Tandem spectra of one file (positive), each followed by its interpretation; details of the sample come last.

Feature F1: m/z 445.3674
79.0548 [9] <C6H7+>
81.0702 [48] <C6H9+>
83.0859 [50] <C6H11+>
85.1015 [17] <C6H13+>
91.9040 [10]
93.0700 [22] <C7H9+>
95.0857 [52] <C7H11+>
97.1013 [37] <C7H13+>
107.0857 [29] <C8H11+>
109.1013 [30] <C8H13+>
111.0807 [13] <C7H11O+>
111.1171 [29] <C8H15+>
121.1014 [21] <C9H13+>
123.1170 [18] <C9H15+>
135.1168 [15] <C10H15+>
137.0601 [11] <C8H9O2+>
139.0755 [100] <C8H11O2+>
149.1328 [21] <C11H17+>
151.0757 [14] <C9H11O2+>
163.1484 [23] <C12H19+>
165.0550 [18] <C9H9O3+>
165.0912 [28] <C10H13O2+>
175.1123 [9] <C12H15O+>
177.0918 [11] <C11H13O2+>
193.0861 [19] <C11H13O3+>
219.1379 [10] <C14H19O2+>
289.2908 [12] <C21H37+ loss of C8H12O3>
307.3000 [22] <C21H39O+ loss of C8H10O2>
Interpretation: Ion formula C29H49O3+; adduct and structure open. Estimated probability 0.98. Eluted at 639 s.

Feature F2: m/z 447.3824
107.0857 [7] <C8H11+>
135.0805 [30] <C9H11O+>
163.0755 [21] <C10H11O2+>
165.0912 [100] <C10H13O2+>
181.0862 [7] <C10H13O3+>
429.3728 [22] <C29H49O2+ loss of H2O>
447.3799 [15] <C29H51O3+ (precursor)>
Interpretation: Ion formula C29H51O3+; adduct and structure open. Likely class: Prenol lipids. Estimated probability 1.00. Eluted at 647 s.

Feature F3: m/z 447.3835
107.0856 [6] <C8H11+>
135.0805 [24] <C9H11O+>
163.0755 [17] <C10H11O2+>
165.0912 [100] <C10H13O2+>
181.0860 [8] <C10H13O3+>
429.3726 [25] <C29H49O2+ loss of H2O>
Interpretation: Ion formula C29H51O3+; adduct and structure open. Likely class: Prenol lipids. Estimated probability 1.00. Eluted at 658 s.

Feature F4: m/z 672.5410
83.0858 [40] <C6H11+>
85.1013 [37] <C6H13+>
97.1013 [84] <C7H13+>
111.1169 [59] <C8H15+>
113.0961 [45] <C7H13O+>
125.1324 [10] <C9H17+>
131.1064 [5] <C7H15O2+>
185.1900 [56] <C12H25O+>
241.2163 [71] <C15H29O2+>
297.2790 [100] <C19H37O2+>
525.4146 [6] <C31H57O6+ loss of C7H17NO2>
Interpretation: Ion C38H74NO8+, likely [M+NH4]+ of C38H70O8; structure open. Estimated probability 0.89. Eluted at 664 s.

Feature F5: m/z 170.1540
111.1169 [20] <C8H15+ loss of C2H5NO>
128.1434 [100] <C8H18N+ loss of C2H2O>
170.1541 [82] <C10H20NO+ (precursor)>
Interpretation: Ion C10H20NO+, likely [M+H]+ of C10H19NO; structure open. Estimated probability 0.92. Eluted at 676 s.

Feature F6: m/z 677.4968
83.0858 [17] <C6H11+>
85.1012 [10] <C6H13+>
97.1013 [29] <C7H13+>
111.1169 [18] <C8H15+>
113.0962 [8] <C7H13O+>
141.0159 [18] <C4H6NaO4+>
185.1902 [8] <C12H25O+>
241.2167 [11] <C15H29O2+>
297.2794 [17] <C19H37O2+>
381.2246 [57] <C19H34NaO6+>
437.2877 [20] <C23H42NaO6+>
547.3948 [2] <C31H56NaO6+ loss of C7H14O2>
677.4971 [100] <C38H70NaO8+ (precursor)>
Interpretation: Ion C38H70NaO8+, likely [M+Na]+ of C38H70O8; structure open. Likely class: Carboxylic acids and derivatives. Estimated probability 0.97. Eluted at 678 s.

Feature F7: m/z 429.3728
85.1013 [5] <C6H13+>
95.0856 [5] <C7H11+>
149.0962 [10] <C10H13O+>
163.1118 [21] <C11H15O+>
165.0911 [100] <C10H13O2+>
175.1118 [6] <C12H15O+>
177.0911 [11] <C11H13O2+>
191.1067 [11] <C12H15O2+>
205.1224 [12] <C13H17O2+>
219.1381 [7] <C14H19O2+>
429.3727 [45] <C29H49O2+ (precursor)>
Interpretation: Ion formula C29H49O2+; adduct and structure open. Likely class: Prenol lipids. Estimated probability 0.98. Eluted at 681 s.

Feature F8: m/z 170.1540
111.1169 [20] <C8H15+ loss of C2H5NO>
128.1434 [100] <C8H18N+ loss of C2H2O>
170.1541 [83] <C10H20NO+ (precursor)>
Interpretation: Ion C10H20NO+, likely [M+H]+ of C10H19NO; structure open. Estimated probability 0.92. Eluted at 681 s.

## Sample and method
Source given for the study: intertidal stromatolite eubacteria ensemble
Instrument: Q Exactive
Study design: Stromatolite samples from an intertidal pool were profiled by LC-MS/MS for natural products. Four subsamples (flags) were extracted, and one bulk extract was separated into C18 flash chromatography fractions.
Preparation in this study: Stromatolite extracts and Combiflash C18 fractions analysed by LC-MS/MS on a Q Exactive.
Setting: intertidal pool
Project: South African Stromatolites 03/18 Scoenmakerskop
